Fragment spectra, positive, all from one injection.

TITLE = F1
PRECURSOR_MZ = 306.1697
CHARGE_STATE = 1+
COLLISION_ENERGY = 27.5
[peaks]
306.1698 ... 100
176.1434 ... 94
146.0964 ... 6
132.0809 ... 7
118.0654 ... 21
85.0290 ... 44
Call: Composition C17H24NO4+; not identified further. Estimated probability 0.99.
Annotated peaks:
- 85.0290: C4H5O2+
- 118.0654: C8H8N+
- 132.0809: C9H10N+
- 146.0964: C10H12N+
- 176.1434: C12H18N+
- 306.1698: precursor

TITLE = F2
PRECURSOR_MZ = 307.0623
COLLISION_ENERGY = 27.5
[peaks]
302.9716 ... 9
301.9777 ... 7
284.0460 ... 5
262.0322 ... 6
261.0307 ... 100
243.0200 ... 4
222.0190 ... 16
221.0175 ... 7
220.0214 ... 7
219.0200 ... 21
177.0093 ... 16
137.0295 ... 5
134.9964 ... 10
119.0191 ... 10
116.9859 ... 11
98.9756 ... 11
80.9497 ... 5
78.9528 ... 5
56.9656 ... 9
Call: No confident match or formula.

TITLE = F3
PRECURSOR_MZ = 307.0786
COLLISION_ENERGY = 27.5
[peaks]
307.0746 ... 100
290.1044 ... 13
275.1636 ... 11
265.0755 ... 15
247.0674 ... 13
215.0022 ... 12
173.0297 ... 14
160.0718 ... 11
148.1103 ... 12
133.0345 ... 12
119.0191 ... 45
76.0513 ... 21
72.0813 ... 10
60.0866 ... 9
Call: No annotation.

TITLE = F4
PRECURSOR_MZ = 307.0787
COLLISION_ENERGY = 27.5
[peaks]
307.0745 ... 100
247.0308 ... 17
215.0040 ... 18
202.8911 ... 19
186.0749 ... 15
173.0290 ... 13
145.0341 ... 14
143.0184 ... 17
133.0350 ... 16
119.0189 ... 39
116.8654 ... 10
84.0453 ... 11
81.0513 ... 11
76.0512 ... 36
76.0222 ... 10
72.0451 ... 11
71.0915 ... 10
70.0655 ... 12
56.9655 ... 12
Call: No confident match or formula.

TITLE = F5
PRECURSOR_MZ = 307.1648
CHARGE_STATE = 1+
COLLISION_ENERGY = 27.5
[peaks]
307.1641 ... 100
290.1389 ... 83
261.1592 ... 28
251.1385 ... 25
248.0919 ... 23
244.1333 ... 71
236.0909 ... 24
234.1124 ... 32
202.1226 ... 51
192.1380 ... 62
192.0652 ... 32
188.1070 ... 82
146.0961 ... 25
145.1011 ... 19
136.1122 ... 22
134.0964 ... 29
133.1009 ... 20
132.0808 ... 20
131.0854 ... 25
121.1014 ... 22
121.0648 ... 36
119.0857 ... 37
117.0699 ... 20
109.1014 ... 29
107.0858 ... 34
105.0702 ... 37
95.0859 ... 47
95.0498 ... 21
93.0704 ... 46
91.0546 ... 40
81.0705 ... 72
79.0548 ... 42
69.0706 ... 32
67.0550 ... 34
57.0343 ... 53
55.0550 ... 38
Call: Composition C16H23N2O4+; not identified further. Estimated probability 0.97.
Annotated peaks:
- 55.0550: C4H7+
- 57.0343: C3H5O+
- 67.0550: C5H7+
- 69.0706: C5H9+
- 79.0548: C6H7+
- 81.0705: C6H9+
- 91.0546: C7H7+
- 93.0704: C7H9+
- 95.0498: C6H7O+
- 95.0859: C7H11+
- 105.0702: C8H9+
- 107.0858: C8H11+
- 109.1014: C8H13+
- 117.0699: C9H9+
- 119.0857: C9H11+
- 121.0648: C8H9O+
- 121.1014: C9H13+
- 131.0854: C10H11+
- 132.0808: C9H10N+
- 133.1009: C10H13+
- 134.0964: C9H12N+
- 136.1122: C9H14N+
- 145.1011: C11H13+
- 146.0961: C10H12N+
- 188.1070: C12H14NO+
- 192.0652: C10H10NO3+
- 192.1380: C12H18NO+
- 202.1226: C13H16NO+
- 234.1124: C13H16NO3+
- 236.0909: C12H14NO4+
- 244.1333: C15H18NO2+
- 248.0919: C13H14NO4+
- 251.1385: C13H19N2O3+
- 261.1592: C15H21N2O2+
- 290.1389: C16H20NO4+
- 307.1641: precursor

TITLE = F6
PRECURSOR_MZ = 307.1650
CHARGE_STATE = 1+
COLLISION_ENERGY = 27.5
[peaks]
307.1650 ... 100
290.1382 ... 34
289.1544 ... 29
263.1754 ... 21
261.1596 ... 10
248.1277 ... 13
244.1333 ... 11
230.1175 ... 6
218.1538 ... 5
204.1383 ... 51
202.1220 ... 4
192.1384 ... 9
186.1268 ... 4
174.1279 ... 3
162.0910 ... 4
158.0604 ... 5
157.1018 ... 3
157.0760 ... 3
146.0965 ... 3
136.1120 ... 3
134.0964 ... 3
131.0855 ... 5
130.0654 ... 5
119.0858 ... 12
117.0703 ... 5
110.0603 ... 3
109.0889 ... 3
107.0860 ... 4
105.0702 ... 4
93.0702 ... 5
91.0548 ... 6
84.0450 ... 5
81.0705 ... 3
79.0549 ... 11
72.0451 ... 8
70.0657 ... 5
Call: Composition C16H23N2O4+; not identified further. Estimated probability 1.00.
Annotated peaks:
- 70.0657: C4H8N+
- 72.0451: C3H6NO+
- 79.0549: C6H7+
- 81.0705: C6H9+
- 84.0450: C4H6NO+
- 91.0548: C7H7+
- 93.0702: C7H9+
- 105.0702: C8H9+
- 107.0860: C8H11+
- 110.0603: C6H8NO+
- 117.0703: C9H9+
- 119.0858: C9H11+
- 130.0654: C9H8N+
- 131.0855: C10H11+
- 134.0964: C9H12N+
- 136.1120: C9H14N+
- 146.0965: C10H12N+
- 157.0760: C10H9N2+
- 157.1018: C12H13+
- 158.0604: C10H8NO+
- 162.0910: C10H12NO+
- 174.1279: C12H16N+
- 192.1384: C12H18NO+
- 202.1220: C13H16NO+
- 204.1383: C13H18NO+
- 218.1538: C14H20NO+
- 230.1175: C14H16NO2+
- 244.1333: C15H18NO2+
- 248.1277: C14H18NO3+
- 261.1596: C15H21N2O2+
- 263.1754: C15H23N2O2+
- 289.1544: C16H21N2O3+
- 290.1382: C16H20NO4+
- 307.1650: precursor

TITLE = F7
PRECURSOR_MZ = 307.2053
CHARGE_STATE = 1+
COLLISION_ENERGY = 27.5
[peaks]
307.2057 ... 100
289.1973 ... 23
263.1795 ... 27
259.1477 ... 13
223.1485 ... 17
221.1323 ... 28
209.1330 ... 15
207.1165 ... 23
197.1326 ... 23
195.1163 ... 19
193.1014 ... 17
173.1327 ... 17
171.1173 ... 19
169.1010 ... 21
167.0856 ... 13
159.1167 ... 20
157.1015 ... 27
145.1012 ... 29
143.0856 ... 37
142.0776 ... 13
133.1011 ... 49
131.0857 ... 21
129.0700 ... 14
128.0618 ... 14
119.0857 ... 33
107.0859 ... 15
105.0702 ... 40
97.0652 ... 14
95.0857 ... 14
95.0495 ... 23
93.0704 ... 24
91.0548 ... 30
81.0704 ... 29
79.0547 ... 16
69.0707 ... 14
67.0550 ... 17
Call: Tentative composition C22H27O+. Estimated probability 0.81.
Annotated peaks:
- 67.0550: C5H7+
- 69.0707: C5H9+
- 79.0547: C6H7+
- 81.0704: C6H9+
- 91.0548: C7H7+
- 93.0704: C7H9+
- 95.0495: C6H7O+
- 95.0857: C7H11+
- 97.0652: C6H9O+
- 105.0702: C8H9+
- 107.0859: C8H11+
- 119.0857: C9H11+
- 128.0618: C10H8+•
- 129.0700: C10H9+
- 131.0857: C10H11+
- 133.1011: C10H13+
- 142.0776: C11H10+•
- 143.0856: C11H11+
- 145.1012: C11H13+
- 157.1015: C12H13+
- 159.1167: C12H15+
- 167.0856: C13H11+
- 169.1010: C13H13+
- 171.1173: C13H15+
- 173.1327: C13H17+
- 193.1014: C15H13+
- 195.1163: C15H15+
- 197.1326: C15H17+
- 207.1165: C16H15+
- 209.1330: C16H17+
- 221.1323: C17H17+
- 223.1485: C17H19+
- 259.1477: C20H19+
- 263.1795: C20H23+
- 307.2057: precursor

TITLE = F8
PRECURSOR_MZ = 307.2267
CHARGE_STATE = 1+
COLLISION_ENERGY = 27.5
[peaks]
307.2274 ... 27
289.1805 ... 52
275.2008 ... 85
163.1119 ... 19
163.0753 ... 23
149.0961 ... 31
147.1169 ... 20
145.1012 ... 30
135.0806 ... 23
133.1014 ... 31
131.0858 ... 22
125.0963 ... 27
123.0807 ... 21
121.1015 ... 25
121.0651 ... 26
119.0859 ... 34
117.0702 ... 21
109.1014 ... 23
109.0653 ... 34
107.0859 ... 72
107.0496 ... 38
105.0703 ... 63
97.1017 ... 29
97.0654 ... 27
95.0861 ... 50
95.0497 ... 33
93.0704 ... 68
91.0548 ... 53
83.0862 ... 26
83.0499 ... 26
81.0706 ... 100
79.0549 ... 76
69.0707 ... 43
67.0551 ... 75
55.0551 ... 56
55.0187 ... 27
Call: Composition C19H31O3+; not identified further. Estimated probability 1.00.
Annotated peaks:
- 55.0187: C3H3O+
- 55.0551: C4H7+
- 67.0551: C5H7+
- 69.0707: C5H9+
- 79.0549: C6H7+
- 81.0706: C6H9+
- 83.0499: C5H7O+
- 83.0862: C6H11+
- 91.0548: C7H7+
- 93.0704: C7H9+
- 95.0497: C6H7O+
- 95.0861: C7H11+
- 97.0654: C6H9O+
- 97.1017: C7H13+
- 105.0703: C8H9+
- 107.0496: C7H7O+
- 107.0859: C8H11+
- 109.0653: C7H9O+
- 109.1014: C8H13+
- 117.0702: C9H9+
- 119.0859: C9H11+
- 121.0651: C8H9O+
- 121.1015: C9H13+
- 123.0807: C8H11O+
- 125.0963: C8H13O+
- 131.0858: C10H11+
- 133.1014: C10H13+
- 135.0806: C9H11O+
- 145.1012: C11H13+
- 147.1169: C11H15+
- 149.0961: C10H13O+
- 163.0753: C10H11O2+
- 163.1119: C11H15O+
- 275.2008: C18H27O2+
- 307.2274: precursor
Chance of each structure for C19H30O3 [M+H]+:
- CCC=CCC1C(=O)C=CC1CCCCCCCC(=O)OC: 0.10
- something else: 0.90

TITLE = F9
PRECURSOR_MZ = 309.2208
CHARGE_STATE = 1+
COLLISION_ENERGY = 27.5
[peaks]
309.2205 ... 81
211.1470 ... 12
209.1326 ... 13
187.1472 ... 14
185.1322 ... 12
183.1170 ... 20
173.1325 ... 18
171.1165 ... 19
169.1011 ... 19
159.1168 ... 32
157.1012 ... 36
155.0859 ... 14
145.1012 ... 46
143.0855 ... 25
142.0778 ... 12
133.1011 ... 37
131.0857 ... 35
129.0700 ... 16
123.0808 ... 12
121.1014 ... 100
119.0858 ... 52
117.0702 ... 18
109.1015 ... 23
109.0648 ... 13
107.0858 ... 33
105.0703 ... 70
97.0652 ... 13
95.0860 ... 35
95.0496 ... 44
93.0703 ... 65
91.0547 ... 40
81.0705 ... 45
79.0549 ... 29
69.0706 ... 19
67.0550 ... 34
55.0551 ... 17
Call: Composition C22H29O+; not identified further. Estimated probability 0.97.
Annotated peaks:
- 55.0551: C4H7+
- 67.0550: C5H7+
- 69.0706: C5H9+
- 79.0549: C6H7+
- 81.0705: C6H9+
- 91.0547: C7H7+
- 93.0703: C7H9+
- 95.0496: C6H7O+
- 95.0860: C7H11+
- 97.0652: C6H9O+
- 105.0703: C8H9+
- 107.0858: C8H11+
- 109.0648: C7H9O+
- 109.1015: C8H13+
- 117.0702: C9H9+
- 119.0858: C9H11+
- 121.1014: C9H13+
- 123.0808: C8H11O+
- 129.0700: C10H9+
- 131.0857: C10H11+
- 133.1011: C10H13+
- 142.0778: C11H10+•
- 143.0855: C11H11+
- 145.1012: C11H13+
- 155.0859: C12H11+
- 157.1012: C12H13+
- 159.1168: C12H15+
- 169.1011: C13H13+
- 171.1165: C13H15+
- 173.1325: C13H17+
- 183.1170: C14H15+
- 185.1322: C14H17+
- 209.1326: C16H17+
- 309.2205: precursor

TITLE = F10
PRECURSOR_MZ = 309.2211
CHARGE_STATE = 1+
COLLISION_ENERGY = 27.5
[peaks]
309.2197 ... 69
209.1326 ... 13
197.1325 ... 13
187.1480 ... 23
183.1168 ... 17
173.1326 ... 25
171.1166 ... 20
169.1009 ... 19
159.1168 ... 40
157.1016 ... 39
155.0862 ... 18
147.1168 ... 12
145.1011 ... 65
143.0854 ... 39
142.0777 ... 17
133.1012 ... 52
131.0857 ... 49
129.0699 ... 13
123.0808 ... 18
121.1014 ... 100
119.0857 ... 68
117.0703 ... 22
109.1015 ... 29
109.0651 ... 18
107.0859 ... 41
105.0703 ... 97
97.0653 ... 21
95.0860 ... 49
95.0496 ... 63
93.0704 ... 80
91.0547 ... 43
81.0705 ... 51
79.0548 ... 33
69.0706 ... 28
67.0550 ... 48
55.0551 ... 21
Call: Composition C22H29O+; not identified further. Estimated probability 0.97.
Annotated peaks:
- 55.0551: C4H7+
- 67.0550: C5H7+
- 69.0706: C5H9+
- 79.0548: C6H7+
- 81.0705: C6H9+
- 91.0547: C7H7+
- 93.0704: C7H9+
- 95.0496: C6H7O+
- 95.0860: C7H11+
- 97.0653: C6H9O+
- 105.0703: C8H9+
- 107.0859: C8H11+
- 109.0651: C7H9O+
- 109.1015: C8H13+
- 117.0703: C9H9+
- 119.0857: C9H11+
- 121.1014: C9H13+
- 123.0808: C8H11O+
- 129.0699: C10H9+
- 131.0857: C10H11+
- 133.1012: C10H13+
- 142.0777: C11H10+•
- 143.0854: C11H11+
- 145.1011: C11H13+
- 147.1168: C11H15+
- 155.0862: C12H11+
- 157.1016: C12H13+
- 159.1168: C12H15+
- 169.1009: C13H13+
- 171.1166: C13H15+
- 173.1326: C13H17+
- 183.1168: C14H15+
- 187.1480: C14H19+
- 197.1325: C15H17+
- 209.1326: C16H17+
- 309.2197: precursor

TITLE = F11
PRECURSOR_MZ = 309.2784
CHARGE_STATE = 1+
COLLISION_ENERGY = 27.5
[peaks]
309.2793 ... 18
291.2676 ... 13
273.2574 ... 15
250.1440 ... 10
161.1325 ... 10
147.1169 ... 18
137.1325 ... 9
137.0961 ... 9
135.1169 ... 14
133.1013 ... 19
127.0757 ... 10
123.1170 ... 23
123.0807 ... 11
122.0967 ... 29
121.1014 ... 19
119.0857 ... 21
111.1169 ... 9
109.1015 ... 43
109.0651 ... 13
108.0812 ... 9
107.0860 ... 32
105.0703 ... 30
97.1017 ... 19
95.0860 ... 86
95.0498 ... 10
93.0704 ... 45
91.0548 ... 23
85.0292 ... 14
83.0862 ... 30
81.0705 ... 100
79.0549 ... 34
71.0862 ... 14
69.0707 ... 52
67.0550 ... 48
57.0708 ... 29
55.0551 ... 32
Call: Composition C20H37O2+; not identified further. Estimated probability 1.00.
Annotated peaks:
- 55.0551: C4H7+
- 57.0708: C4H9+
- 67.0550: C5H7+
- 69.0707: C5H9+
- 71.0862: C5H11+
- 79.0549: C6H7+
- 81.0705: C6H9+
- 83.0862: C6H11+
- 85.0292: C4H5O2+
- 91.0548: C7H7+
- 93.0704: C7H9+
- 95.0498: C6H7O+
- 95.0860: C7H11+
- 97.1017: C7H13+
- 105.0703: C8H9+
- 107.0860: C8H11+
- 109.0651: C7H9O+
- 109.1015: C8H13+
- 111.1169: C8H15+
- 119.0857: C9H11+
- 121.1014: C9H13+
- 123.0807: C8H11O+
- 123.1170: C9H15+
- 127.0757: C7H11O2+
- 133.1013: C10H13+
- 135.1169: C10H15+
- 137.0961: C9H13O+
- 137.1325: C10H17+
- 147.1169: C11H15+
- 161.1325: C12H17+
- 273.2574: C20H33+
- 291.2676: C20H35O+
- 309.2793: precursor

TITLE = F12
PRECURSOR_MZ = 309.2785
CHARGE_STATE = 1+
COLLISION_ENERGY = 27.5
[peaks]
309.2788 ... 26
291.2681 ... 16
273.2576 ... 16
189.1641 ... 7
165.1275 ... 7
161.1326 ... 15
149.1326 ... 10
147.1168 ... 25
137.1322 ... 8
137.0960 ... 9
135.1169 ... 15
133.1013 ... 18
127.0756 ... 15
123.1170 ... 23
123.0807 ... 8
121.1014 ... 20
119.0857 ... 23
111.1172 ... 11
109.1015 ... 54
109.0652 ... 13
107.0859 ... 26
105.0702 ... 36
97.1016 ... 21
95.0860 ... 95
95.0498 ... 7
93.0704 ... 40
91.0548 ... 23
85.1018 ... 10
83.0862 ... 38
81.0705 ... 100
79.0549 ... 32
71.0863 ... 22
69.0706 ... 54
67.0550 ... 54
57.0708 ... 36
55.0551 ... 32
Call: Composition C20H37O2+; not identified further. Estimated probability 1.00.
Annotated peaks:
- 55.0551: C4H7+
- 57.0708: C4H9+
- 67.0550: C5H7+
- 69.0706: C5H9+
- 71.0863: C5H11+
- 79.0549: C6H7+
- 81.0705: C6H9+
- 83.0862: C6H11+
- 85.1018: C6H13+
- 91.0548: C7H7+
- 93.0704: C7H9+
- 95.0498: C6H7O+
- 95.0860: C7H11+
- 97.1016: C7H13+
- 105.0702: C8H9+
- 107.0859: C8H11+
- 109.0652: C7H9O+
- 109.1015: C8H13+
- 111.1172: C8H15+
- 119.0857: C9H11+
- 121.1014: C9H13+
- 123.0807: C8H11O+
- 123.1170: C9H15+
- 127.0756: C7H11O2+
- 133.1013: C10H13+
- 135.1169: C10H15+
- 137.0960: C9H13O+
- 137.1322: C10H17+
- 147.1168: C11H15+
- 149.1326: C11H17+
- 161.1326: C12H17+
- 165.1275: C11H17O+
- 273.2576: C20H33+
- 291.2681: C20H35O+
- 309.2788: precursor

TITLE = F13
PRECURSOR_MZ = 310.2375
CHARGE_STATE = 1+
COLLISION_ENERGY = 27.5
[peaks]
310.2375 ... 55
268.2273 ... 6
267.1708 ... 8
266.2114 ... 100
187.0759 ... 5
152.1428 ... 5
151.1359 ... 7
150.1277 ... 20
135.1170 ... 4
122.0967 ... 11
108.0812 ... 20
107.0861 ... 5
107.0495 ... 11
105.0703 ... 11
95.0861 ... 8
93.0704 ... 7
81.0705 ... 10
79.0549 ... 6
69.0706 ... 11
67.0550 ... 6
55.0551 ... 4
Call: Composition C18H32NO3+; not identified further. Estimated probability 0.93.
Annotated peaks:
- 55.0551: C4H7+
- 67.0550: C5H7+
- 69.0706: C5H9+
- 79.0549: C6H7+
- 81.0705: C6H9+
- 93.0704: C7H9+
- 95.0861: C7H11+
- 105.0703: C8H9+
- 107.0495: C7H7O+
- 107.0861: C8H11+
- 108.0812: C7H10N+
- 122.0967: C8H12N+
- 135.1170: C10H15+
- 150.1277: C10H16N+
- 152.1428: C10H18N+
- 266.2114: C16H28NO2+
- 268.2273: C16H30NO2+
- 310.2375: precursor

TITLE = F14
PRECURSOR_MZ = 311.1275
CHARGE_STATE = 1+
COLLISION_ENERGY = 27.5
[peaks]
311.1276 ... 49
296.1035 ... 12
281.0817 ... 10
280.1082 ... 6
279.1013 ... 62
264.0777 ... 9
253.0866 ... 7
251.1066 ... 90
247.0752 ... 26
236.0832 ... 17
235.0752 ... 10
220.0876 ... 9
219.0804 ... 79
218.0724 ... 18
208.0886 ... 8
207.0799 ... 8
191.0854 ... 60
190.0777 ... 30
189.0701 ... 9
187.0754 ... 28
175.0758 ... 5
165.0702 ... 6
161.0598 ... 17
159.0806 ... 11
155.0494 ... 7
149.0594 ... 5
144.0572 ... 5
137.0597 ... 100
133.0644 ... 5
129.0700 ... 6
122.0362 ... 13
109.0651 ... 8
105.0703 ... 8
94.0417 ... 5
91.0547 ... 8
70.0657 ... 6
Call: Composition C19H19O4+; not identified further. Estimated probability 1.00.
Annotated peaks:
- 91.0547: C7H7+
- 105.0703: C8H9+
- 109.0651: C7H9O+
- 122.0362: C7H6O2+•
- 129.0700: C10H9+
- 133.0644: C9H9O+
- 137.0597: C8H9O2+
- 149.0594: C9H9O2+
- 155.0494: C11H7O+
- 159.0806: C11H11O+
- 161.0598: C10H9O2+
- 165.0702: C13H9+
- 175.0758: C11H11O2+
- 187.0754: C12H11O2+
- 189.0701: C15H9+
- 190.0777: C15H10+•
- 191.0854: C15H11+
- 207.0799: C15H11O+
- 218.0724: C16H10O+•
- 219.0804: C16H11O+
- 235.0752: C16H11O2+
- 236.0832: C16H12O2+•
- 247.0752: C17H11O2+
- 251.1066: C17H15O2+
- 253.0866: C16H13O3+
- 279.1013: C18H15O3+
- 281.0817: C17H13O4+
- 296.1035: C18H16O4+•
- 311.1276: precursor

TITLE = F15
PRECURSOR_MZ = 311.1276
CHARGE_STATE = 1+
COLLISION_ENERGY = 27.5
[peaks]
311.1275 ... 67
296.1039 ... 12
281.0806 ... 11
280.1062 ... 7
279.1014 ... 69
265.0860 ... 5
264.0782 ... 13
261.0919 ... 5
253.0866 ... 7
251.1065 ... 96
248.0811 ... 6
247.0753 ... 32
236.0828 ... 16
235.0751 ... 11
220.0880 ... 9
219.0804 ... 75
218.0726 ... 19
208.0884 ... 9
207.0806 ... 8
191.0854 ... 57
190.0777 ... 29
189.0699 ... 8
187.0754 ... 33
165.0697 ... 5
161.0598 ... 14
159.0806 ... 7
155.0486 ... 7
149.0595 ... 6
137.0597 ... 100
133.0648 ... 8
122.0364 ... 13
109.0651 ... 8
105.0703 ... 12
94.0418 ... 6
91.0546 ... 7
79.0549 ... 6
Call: Composition C19H19O4+; not identified further. Estimated probability 1.00.
Annotated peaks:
- 79.0549: C6H7+
- 91.0546: C7H7+
- 105.0703: C8H9+
- 109.0651: C7H9O+
- 122.0364: C7H6O2+•
- 133.0648: C9H9O+
- 137.0597: C8H9O2+
- 149.0595: C9H9O2+
- 155.0486: C11H7O+
- 159.0806: C11H11O+
- 161.0598: C10H9O2+
- 165.0697: C13H9+
- 187.0754: C12H11O2+
- 189.0699: C15H9+
- 190.0777: C15H10+•
- 191.0854: C15H11+
- 207.0806: C15H11O+
- 218.0726: C16H10O+•
- 219.0804: C16H11O+
- 235.0751: C16H11O2+
- 236.0828: C16H12O2+•
- 247.0753: C17H11O2+
- 251.1065: C17H15O2+
- 253.0866: C16H13O3+
- 261.0919: C18H13O2+
- 264.0782: C17H12O3+•
- 265.0860: C17H13O3+
- 279.1014: C18H15O3+
- 281.0806: C17H13O4+
- 296.1039: C18H16O4+•
- 311.1275: precursor

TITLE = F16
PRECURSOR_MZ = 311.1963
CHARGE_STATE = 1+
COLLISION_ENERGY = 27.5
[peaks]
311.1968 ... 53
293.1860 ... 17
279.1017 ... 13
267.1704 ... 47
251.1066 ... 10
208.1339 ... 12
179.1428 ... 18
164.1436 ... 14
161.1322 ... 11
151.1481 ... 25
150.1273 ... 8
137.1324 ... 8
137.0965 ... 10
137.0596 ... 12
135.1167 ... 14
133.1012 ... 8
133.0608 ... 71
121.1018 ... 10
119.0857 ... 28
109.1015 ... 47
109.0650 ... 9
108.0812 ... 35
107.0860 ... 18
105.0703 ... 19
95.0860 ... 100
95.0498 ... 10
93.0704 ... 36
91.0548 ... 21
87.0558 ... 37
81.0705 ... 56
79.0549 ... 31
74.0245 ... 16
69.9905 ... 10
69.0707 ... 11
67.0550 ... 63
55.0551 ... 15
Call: Composition C16H27N2O4+; not identified further. Estimated probability 0.99.
Annotated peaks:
- 55.0551: C4H7+
- 67.0550: C5H7+
- 69.0707: C5H9+
- 74.0245: C2H4NO2+
- 79.0549: C6H7+
- 81.0705: C6H9+
- 87.0558: C3H7N2O+
- 91.0548: C7H7+
- 93.0704: C7H9+
- 95.0498: C6H7O+
- 95.0860: C7H11+
- 105.0703: C8H9+
- 107.0860: C8H11+
- 108.0812: C7H10N+
- 109.0650: C7H9O+
- 109.1015: C8H13+
- 119.0857: C9H11+
- 121.1018: C9H13+
- 133.0608: C4H9N2O3+
- 133.1012: C10H13+
- 135.1167: C10H15+
- 137.0596: C8H9O2+
- 137.0965: C9H13O+
- 137.1324: C10H17+
- 150.1273: C10H16N+
- 151.1481: C11H19+
- 161.1322: C12H17+
- 164.1436: C11H18N+
- 179.1428: C12H19O+
- 208.1339: C12H18NO2+
- 267.1704: C14H23N2O3+
- 293.1860: C16H25N2O3+
- 311.1968: precursor

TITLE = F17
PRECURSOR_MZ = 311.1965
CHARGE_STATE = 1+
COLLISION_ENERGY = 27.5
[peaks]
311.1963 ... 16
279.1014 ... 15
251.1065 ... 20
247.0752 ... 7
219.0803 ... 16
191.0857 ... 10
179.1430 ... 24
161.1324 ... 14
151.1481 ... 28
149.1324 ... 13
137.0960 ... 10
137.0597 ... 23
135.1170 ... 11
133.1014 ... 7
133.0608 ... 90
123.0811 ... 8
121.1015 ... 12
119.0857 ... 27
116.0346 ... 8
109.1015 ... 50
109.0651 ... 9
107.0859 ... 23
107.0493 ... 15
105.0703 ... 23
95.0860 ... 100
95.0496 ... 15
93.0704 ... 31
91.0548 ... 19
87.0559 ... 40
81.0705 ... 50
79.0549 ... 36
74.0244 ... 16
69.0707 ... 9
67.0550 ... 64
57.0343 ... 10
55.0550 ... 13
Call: Composition C16H27N2O4+; not identified further. Estimated probability 0.99.
Annotated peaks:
- 55.0550: C4H7+
- 57.0343: C3H5O+
- 67.0550: C5H7+
- 69.0707: C5H9+
- 74.0244: C2H4NO2+
- 79.0549: C6H7+
- 81.0705: C6H9+
- 87.0559: C3H7N2O+
- 91.0548: C7H7+
- 93.0704: C7H9+
- 95.0496: C6H7O+
- 95.0860: C7H11+
- 105.0703: C8H9+
- 107.0493: C7H7O+
- 107.0859: C8H11+
- 109.0651: C7H9O+
- 109.1015: C8H13+
- 116.0346: C4H6NO3+
- 119.0857: C9H11+
- 121.1015: C9H13+
- 123.0811: C8H11O+
- 133.0608: C4H9N2O3+
- 133.1014: C10H13+
- 135.1170: C10H15+
- 137.0597: C8H9O2+
- 137.0960: C9H13O+
- 149.1324: C11H17+
- 151.1481: C11H19+
- 161.1324: C12H17+
- 179.1430: C12H19O+
- 311.1963: precursor

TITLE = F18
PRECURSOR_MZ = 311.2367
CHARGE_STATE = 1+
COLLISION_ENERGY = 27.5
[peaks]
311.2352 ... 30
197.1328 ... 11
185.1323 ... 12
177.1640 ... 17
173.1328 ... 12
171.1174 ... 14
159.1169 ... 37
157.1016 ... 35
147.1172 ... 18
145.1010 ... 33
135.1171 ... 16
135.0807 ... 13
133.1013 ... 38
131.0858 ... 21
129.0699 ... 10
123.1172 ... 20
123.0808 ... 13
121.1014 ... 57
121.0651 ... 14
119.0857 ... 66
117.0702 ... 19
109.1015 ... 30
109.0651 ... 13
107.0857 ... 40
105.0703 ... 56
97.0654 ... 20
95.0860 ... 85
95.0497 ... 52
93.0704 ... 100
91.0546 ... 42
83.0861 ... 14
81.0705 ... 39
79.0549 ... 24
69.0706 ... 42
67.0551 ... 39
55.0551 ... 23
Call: Composition C22H31O+; not identified further. Estimated probability 0.99.
Annotated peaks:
- 55.0551: C4H7+
- 67.0551: C5H7+
- 69.0706: C5H9+
- 79.0549: C6H7+
- 81.0705: C6H9+
- 83.0861: C6H11+
- 91.0546: C7H7+
- 93.0704: C7H9+
- 95.0497: C6H7O+
- 95.0860: C7H11+
- 97.0654: C6H9O+
- 105.0703: C8H9+
- 107.0857: C8H11+
- 109.0651: C7H9O+
- 109.1015: C8H13+
- 117.0702: C9H9+
- 119.0857: C9H11+
- 121.0651: C8H9O+
- 121.1014: C9H13+
- 123.0808: C8H11O+
- 123.1172: C9H15+
- 129.0699: C10H9+
- 131.0858: C10H11+
- 133.1013: C10H13+
- 135.0807: C9H11O+
- 135.1171: C10H15+
- 145.1010: C11H13+
- 147.1172: C11H15+
- 157.1016: C12H13+
- 159.1169: C12H15+
- 171.1174: C13H15+
- 173.1328: C13H17+
- 177.1640: C13H21+
- 185.1323: C14H17+
- 197.1328: C15H17+
- 311.2352: precursor

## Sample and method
Source given for the study: Sesbania cannabina
Mass spectrometer: Q Exactive
Project: Reference metabolome of Sesbania cannabina, several tissues, redundant spectra removed
